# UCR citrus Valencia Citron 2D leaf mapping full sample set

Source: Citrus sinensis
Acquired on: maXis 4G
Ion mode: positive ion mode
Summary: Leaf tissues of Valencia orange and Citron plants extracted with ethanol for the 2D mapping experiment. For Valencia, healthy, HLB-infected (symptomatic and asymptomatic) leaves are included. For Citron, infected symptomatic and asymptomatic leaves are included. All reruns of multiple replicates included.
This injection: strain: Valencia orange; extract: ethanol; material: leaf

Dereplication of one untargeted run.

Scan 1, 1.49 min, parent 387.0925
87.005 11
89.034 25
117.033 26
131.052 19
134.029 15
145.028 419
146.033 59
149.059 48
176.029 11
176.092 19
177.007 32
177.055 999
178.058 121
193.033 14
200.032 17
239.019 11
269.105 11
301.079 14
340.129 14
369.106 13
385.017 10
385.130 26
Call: C16H19O11+; most likely C16H18O11 as [M+H]+. No structure assigned.
Fragment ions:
  177.055 C10H9O3+
  149.059 C9H9O2+
  145.028 C9H5O2+
Candidates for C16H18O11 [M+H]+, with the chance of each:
  30% O-Feruloylgalactaric acid, COc1cc(C=CC(=O)OC(C(=O)O)C(O)C(O)C(O)C(=O)O)ccc1O
  70% something else

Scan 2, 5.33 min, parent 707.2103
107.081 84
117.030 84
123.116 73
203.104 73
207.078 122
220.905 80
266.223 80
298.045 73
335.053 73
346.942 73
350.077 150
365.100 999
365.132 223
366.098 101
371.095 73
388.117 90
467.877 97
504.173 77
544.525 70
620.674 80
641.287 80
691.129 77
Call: [2M+Na]+ of C19H18O6: Scutellarein tetramethyl ether, COc1ccc(-c2cc(=O)c3c(OC)c(OC)c(OC)cc3o2)cc1, or an isomer much like it. Class: Flavonoids. Another ion of the same compound would help confirm this.
Fragment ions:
  203.104 C11H16NaO2+
  123.116 C9H15+
  117.030 C6H6NaO+

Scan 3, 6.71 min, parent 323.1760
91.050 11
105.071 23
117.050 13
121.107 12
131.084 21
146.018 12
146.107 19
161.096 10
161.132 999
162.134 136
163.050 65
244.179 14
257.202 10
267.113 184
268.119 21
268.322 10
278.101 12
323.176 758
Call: C20H23N2O2+; most likely C20H22N2O2 as [M+H]+. No structure assigned.
Fragment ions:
  323.176 precursor
  267.113 C16H15N2O2+
  163.050 C8H7N2O2+
  161.132 C12H17+
Candidates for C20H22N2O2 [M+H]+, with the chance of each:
  10% 4-[2-(4-tert-butylphenyl)ethoxy]-1H-quinazolin-2-one, CC(C)(C)c1ccc(CCOc2nc(=O)[nH]c3ccccc23)cc1
  5% CC(C)(C)c1ccc(CCOc2ncnc3cc(O)ccc23)cc1 (in silico)
  3% CC(C)(C)c1ccc(CCn2c(=O)[nH]c3ccccc3c2=O)cc1 (in silico)
  82% something else

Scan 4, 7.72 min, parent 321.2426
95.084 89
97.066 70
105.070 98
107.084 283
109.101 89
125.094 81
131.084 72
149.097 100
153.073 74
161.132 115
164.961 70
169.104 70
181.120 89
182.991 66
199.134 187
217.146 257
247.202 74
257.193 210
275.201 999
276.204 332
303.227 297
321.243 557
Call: Ion formula C20H33O3+; adduct and structure open.
Fragment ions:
  321.243 precursor
  275.201 C18H27O2+
  199.134 C11H19O3+
  161.132 C12H17+
  149.097 C10H13O+
  131.084 C10H11+
  109.101 C8H13+
  107.084 C8H11+
  105.070 C8H9+

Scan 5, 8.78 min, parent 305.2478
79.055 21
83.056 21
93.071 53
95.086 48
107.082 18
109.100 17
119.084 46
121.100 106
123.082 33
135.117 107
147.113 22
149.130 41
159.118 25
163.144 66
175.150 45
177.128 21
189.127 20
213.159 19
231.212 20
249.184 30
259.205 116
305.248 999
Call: Ion formula C20H33O2+; adduct and structure open.
Fragment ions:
  305.248 precursor
  259.205 C18H27O+
  249.184 C16H25O2+
  231.212 C17H27+
  189.127 C13H17O+
  177.128 C12H17O+
  135.117 C10H15+
  121.100 C9H13+
  119.084 C9H11+
  109.100 C8H13+
  95.086 C7H11+
  93.071 C7H9+
  79.055 C6H7+
